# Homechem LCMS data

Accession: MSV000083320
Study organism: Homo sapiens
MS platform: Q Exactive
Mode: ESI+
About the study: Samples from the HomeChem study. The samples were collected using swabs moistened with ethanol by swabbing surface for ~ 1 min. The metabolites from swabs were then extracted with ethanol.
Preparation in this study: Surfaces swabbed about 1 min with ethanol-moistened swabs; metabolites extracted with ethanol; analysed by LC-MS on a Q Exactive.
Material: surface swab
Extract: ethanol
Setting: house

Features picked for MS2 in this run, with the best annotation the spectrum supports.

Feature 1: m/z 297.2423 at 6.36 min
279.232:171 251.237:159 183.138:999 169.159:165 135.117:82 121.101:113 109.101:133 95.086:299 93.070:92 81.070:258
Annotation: The ion is C18H33O3+.
Peak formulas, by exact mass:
279.232: C18H31O2+ loss of H2O
251.237: C17H31O+ loss of CH2O2
183.138: C11H19O2+ loss of C7H14O
169.159: C11H21O+ loss of C7H12O2
135.117: C10H15+ loss of C8H18O3
121.101: C9H13+ loss of C9H20O3
109.101: C8H13+ loss of C10H20O3
95.086: C7H11+
93.070: C7H9+
81.070: C6H9+

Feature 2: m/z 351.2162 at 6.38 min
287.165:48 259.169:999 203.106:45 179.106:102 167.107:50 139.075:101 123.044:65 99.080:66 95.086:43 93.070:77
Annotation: The ion is C20H31O5+.
Peak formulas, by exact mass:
287.165: C18H23O3+ loss of C2H8O2
259.169: C17H23O2+ loss of C3H8O3
203.106: C13H15O2+ loss of C7H16O3
179.106: C11H15O2+ loss of C9H16O3
167.107: C10H15O2+ loss of C10H16O3
139.075: C8H11O2+
123.044: C7H7O2+
99.080: C6H11O+
95.086: C7H11+
93.070: C7H9+

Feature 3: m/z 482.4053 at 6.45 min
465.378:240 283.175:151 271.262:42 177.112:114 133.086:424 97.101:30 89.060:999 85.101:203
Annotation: C25H56NO7+; most likely C25H52O7 as [M+NH4]+. No structure assigned.
Ranked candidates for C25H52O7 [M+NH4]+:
0.30 CCCCCCCCCCCCCOCCOCCOCCOCCOCCOCCO
0.09 CC(C)CCCCCCCCCCOCCOCCOCCOCCOCCOCCO
0.61 not listed
Peak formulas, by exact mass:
465.378: C25H53O7+ loss of NH3
283.175: C12H27O7+ loss of C13H29N
85.101: C6H13+

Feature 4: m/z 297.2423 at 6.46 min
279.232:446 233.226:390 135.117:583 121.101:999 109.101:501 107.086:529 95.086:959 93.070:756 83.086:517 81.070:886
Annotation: The ion is C18H33O3+.
Peak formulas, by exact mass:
279.232: C18H31O2+ loss of H2O
233.226: C17H29+ loss of CH2O2 + H2O
135.117: C10H15+ loss of C8H18O3
121.101: C9H13+ loss of C9H20O3
109.101: C8H13+ loss of C10H20O3
107.086: C8H11+ loss of C10H22O3
95.086: C7H11+
93.070: C7H9+
83.086: C6H11+
81.070: C6H9+

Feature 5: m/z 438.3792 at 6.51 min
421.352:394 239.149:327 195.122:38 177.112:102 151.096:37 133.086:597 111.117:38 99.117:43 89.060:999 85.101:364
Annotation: C23H52NO6+; most likely C23H48O6 as [M+NH4]+. No structure assigned.
Ranked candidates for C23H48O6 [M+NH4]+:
0.30 2-[2-[2-[2-(2-tridecoxyethoxy)ethoxy]ethoxy]ethoxy]ethanol, CCCCCCCCCCCCCOCCOCCOCCOCCOCCO
0.70 not listed
Peak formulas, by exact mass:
421.352: C23H49O6+ loss of NH3
239.149: C10H23O6+ loss of C13H29N
99.117: C7H15+
85.101: C6H13+

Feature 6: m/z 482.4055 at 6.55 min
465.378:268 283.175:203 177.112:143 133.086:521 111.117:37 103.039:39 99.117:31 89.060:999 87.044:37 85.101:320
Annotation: C25H56NO7+; most likely C25H52O7 as [M+NH4]+. No structure assigned.
Ranked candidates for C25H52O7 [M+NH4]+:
0.30 CCCCCCCCCCCCCOCCOCCOCCOCCOCCOCCO
0.09 CC(C)CCCCCCCCCCOCCOCCOCCOCCOCCOCCO
0.61 not listed
Peak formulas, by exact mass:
465.378: C25H53O7+ loss of NH3
283.175: C12H27O7+ loss of C13H29N
85.101: C6H13+

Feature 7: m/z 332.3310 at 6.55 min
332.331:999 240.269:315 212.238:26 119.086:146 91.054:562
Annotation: [M]+ of C23H42N: Benzyl-dimethyl-tetradecylammonium, CCCCCCCCCCCCCC[N+](C)(C)Cc1ccccc1, or an isomer much like it.
Ranked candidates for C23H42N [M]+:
0.98 Benzyl-dimethyl-tetradecylammonium, CCCCCCCCCCCCCC[N+](C)(C)Cc1ccccc1
0.02 not listed
Peak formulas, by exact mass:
332.331: C23H42N+ precursor
240.269: C16H34N+ loss of C7H8
212.238: C14H30N+ loss of C9H12
119.086: C9H11+
91.054: C7H7+

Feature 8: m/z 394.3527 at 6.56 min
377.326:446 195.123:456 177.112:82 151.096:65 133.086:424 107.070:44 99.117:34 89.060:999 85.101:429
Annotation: C21H48NO5+; most likely C21H44O5 as [M+NH4]+. No structure assigned.
Ranked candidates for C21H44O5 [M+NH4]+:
0.13 2-[2-[2-(2-tridecoxyethoxy)ethoxy]ethoxy]ethanol, CCCCCCCCCCCCCOCCOCCOCCOCCO
0.06 2-[2-[2-(2-tridecan-7-yloxyethoxy)ethoxy]ethoxy]ethanol, CCCCCCC(CCCCCC)OCCOCCOCCOCCO
0.04 CCCCCCCCCCCC(C)OCCOCCOCCOCCO (in silico)
0.77 not listed
Peak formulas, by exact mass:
377.326: C21H45O5+ loss of NH3
195.123: C8H19O5+ loss of C13H29N
151.096: C6H15O4+
107.070: C4H11O3+
85.101: C6H13+

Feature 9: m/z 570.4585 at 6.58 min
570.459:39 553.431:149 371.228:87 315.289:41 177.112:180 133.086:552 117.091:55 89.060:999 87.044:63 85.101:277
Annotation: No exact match. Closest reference: Polidocanol, CCCCCCCCCCCCOCCOCCOCCOCCOCCOCCOCCOCCOCCO ([M+NH4]+ 600.4681), shifted by -30.0106 (-CH2O). Likely C29H60O9, observed as [M+NH4]+. The scaffold is a hypothesis.
Peak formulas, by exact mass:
570.459: C29H64NO9+ precursor
553.431: C29H61O9+ loss of NH3
371.228: C16H35O9+ loss of C13H29N
177.112: C8H17O4+
133.086: C6H13O3+
117.091: C6H13O2+
89.060: C4H9O2+
87.044: C4H7O2+
85.101: C6H13+

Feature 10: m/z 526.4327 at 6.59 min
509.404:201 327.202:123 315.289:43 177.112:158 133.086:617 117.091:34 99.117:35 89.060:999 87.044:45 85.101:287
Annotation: C27H60NO8+; most likely C27H56O8 as [M+NH4]+. No structure assigned.
Ranked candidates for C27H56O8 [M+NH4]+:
0.19 CCCCCCCCCCCCCOCCOCCOCCOCCOCCOCCOCCO
0.10 CCCCCCCCCCCC(C)OCCOCCOCCOCCOCCOCCOCCO (in silico)
0.71 not listed
Peak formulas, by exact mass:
509.404: C27H57O8+ loss of NH3
327.202: C14H31O8+ loss of C13H29N
87.044: C4H7O2+
85.101: C6H13+

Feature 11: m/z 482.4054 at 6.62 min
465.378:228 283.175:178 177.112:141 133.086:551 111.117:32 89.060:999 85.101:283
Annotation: C25H56NO7+; most likely C25H52O7 as [M+NH4]+. No structure assigned.
Ranked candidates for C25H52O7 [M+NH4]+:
0.30 CCCCCCCCCCCCCOCCOCCOCCOCCOCCOCCO
0.09 CC(C)CCCCCCCCCCOCCOCCOCCOCCOCCOCCO
0.61 not listed
Peak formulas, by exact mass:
465.378: C25H53O7+ loss of NH3
283.175: C12H27O7+ loss of C13H29N
85.101: C6H13+

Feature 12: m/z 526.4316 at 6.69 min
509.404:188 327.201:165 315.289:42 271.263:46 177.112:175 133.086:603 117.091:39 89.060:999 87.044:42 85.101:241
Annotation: C27H60NO8+; most likely C27H56O8 as [M+NH4]+. No structure assigned.
Ranked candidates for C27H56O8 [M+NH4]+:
0.19 CCCCCCCCCCCCCOCCOCCOCCOCCOCCOCCOCCO
0.10 CCCCCCCCCCCC(C)OCCOCCOCCOCCOCCOCCOCCO (in silico)
0.71 not listed
Peak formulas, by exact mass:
509.404: C27H57O8+ loss of NH3
327.201: C14H31O8+ loss of C13H29N
271.263: C17H35O2+
87.044: C4H7O2+
85.101: C6H13+

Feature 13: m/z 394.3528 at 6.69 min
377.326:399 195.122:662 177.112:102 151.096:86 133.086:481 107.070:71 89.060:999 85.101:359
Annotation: C21H48NO5+; most likely C21H44O5 as [M+NH4]+. No structure assigned.
Ranked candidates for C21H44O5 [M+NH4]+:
0.13 2-[2-[2-(2-tridecoxyethoxy)ethoxy]ethoxy]ethanol, CCCCCCCCCCCCCOCCOCCOCCOCCO
0.06 2-[2-[2-(2-tridecan-7-yloxyethoxy)ethoxy]ethoxy]ethanol, CCCCCCC(CCCCCC)OCCOCCOCCOCCO
0.04 CCCCCCCCCCCC(C)OCCOCCOCCOCCO (in silico)
0.77 not listed
Peak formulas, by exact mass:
377.326: C21H45O5+ loss of NH3
195.122: C8H19O5+ loss of C13H29N
151.096: C6H15O4+
107.070: C4H11O3+
85.101: C6H13+

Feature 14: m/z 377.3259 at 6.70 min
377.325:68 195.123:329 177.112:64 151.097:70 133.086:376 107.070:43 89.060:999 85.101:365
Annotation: The ion is C21H45O5+.
Peak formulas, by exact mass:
377.325: C21H45O5+ precursor
195.123: C8H19O5+ loss of C13H26
151.097: C6H15O4+
107.070: C4H11O3+
85.101: C6H13+

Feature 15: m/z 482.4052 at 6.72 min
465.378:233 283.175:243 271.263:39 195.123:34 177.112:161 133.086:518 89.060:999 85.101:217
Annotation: C25H56NO7+; most likely C25H52O7 as [M+NH4]+. No structure assigned. Class: Organooxygen compounds.
Ranked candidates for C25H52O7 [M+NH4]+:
0.30 CCCCCCCCCCCCCOCCOCCOCCOCCOCCOCCO
0.09 CC(C)CCCCCCCCCCOCCOCCOCCOCCOCCOCCO
0.61 not listed
Peak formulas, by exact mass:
465.378: C25H53O7+ loss of NH3
283.175: C12H27O7+ loss of C13H29N
85.101: C6H13+

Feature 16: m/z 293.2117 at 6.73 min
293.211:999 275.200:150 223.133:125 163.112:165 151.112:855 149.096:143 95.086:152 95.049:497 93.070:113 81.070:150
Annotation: The ion is C18H29O3+.
Peak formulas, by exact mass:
293.211: C18H29O3+ precursor
275.200: C18H27O2+ loss of H2O
223.133: C13H19O3+ loss of C5H10
163.112: C11H15O+ loss of C7H14O2
151.112: C10H15O+ loss of C8H14O2
149.096: C10H13O+ loss of C8H16O2
95.086: C7H11+ loss of C11H18O3
95.049: C6H7O+ loss of C12H22O2
93.070: C7H9+
81.070: C6H9+

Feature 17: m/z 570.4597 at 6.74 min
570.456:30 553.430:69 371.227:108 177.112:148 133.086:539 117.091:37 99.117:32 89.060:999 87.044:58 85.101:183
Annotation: Level 3: related to the [M+NH4]+ ion of Polidocanol, CCCCCCCCCCCCOCCOCCOCCOCCOCCOCCOCCOCCOCCO, with -CH2O (-30.0106 Da). Ion C29H64NO9+, neutral C29H60O9. The formula is firmer than the structure.
Peak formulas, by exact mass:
570.456: C29H64NO9+ precursor
553.430: C29H61O9+ loss of NH3
371.227: C16H35O9+ loss of C13H29N
177.112: C8H17O4+
133.086: C6H13O3+
117.091: C6H13O2+
99.117: C7H15+
89.060: C4H9O2+
87.044: C4H7O2+
85.101: C6H13+

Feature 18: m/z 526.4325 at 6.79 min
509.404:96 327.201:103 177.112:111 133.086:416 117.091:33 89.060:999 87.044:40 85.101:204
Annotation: C27H60NO8+; most likely C27H56O8 as [M+NH4]+. No structure assigned.
Ranked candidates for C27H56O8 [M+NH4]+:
0.19 CCCCCCCCCCCCCOCCOCCOCCOCCOCCOCCOCCO
0.10 CCCCCCCCCCCC(C)OCCOCCOCCOCCOCCOCCOCCO (in silico)
0.71 not listed
Peak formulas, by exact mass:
509.404: C27H57O8+ loss of NH3
327.201: C14H31O8+ loss of C13H29N
87.044: C4H7O2+
85.101: C6H13+

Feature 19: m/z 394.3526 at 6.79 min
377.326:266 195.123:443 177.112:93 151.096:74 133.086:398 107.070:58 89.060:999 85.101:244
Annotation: C21H48NO5+; most likely C21H44O5 as [M+NH4]+. No structure assigned.
Ranked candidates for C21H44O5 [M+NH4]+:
0.13 2-[2-[2-(2-tridecoxyethoxy)ethoxy]ethoxy]ethanol, CCCCCCCCCCCCCOCCOCCOCCOCCO
0.06 2-[2-[2-(2-tridecan-7-yloxyethoxy)ethoxy]ethoxy]ethanol, CCCCCCC(CCCCCC)OCCOCCOCCOCCO
0.04 CCCCCCCCCCCC(C)OCCOCCOCCOCCO (in silico)
0.77 not listed
Peak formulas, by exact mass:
377.326: C21H45O5+ loss of NH3
195.123: C8H19O5+ loss of C13H29N
151.096: C6H15O4+
107.070: C4H11O3+
85.101: C6H13+

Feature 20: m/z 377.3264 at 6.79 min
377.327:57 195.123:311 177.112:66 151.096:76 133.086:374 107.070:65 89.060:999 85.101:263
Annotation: C21H45O5+; most likely C21H44O5 as [M+H]+. No structure assigned.
Ranked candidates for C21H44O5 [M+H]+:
0.43 2-[2-[2-(2-tridecoxyethoxy)ethoxy]ethoxy]ethanol, CCCCCCCCCCCCCOCCOCCOCCOCCO
0.05 2-[2-[2-[2-(11-methyldodecoxy)ethoxy]ethoxy]ethoxy]ethanol, CC(C)CCCCCCCCCCOCCOCCOCCOCCO
0.52 not listed
Peak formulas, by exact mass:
377.327: C21H45O5+ precursor
195.123: C8H19O5+ loss of C13H26
151.096: C6H15O4+
107.070: C4H11O3+
85.101: C6H13+
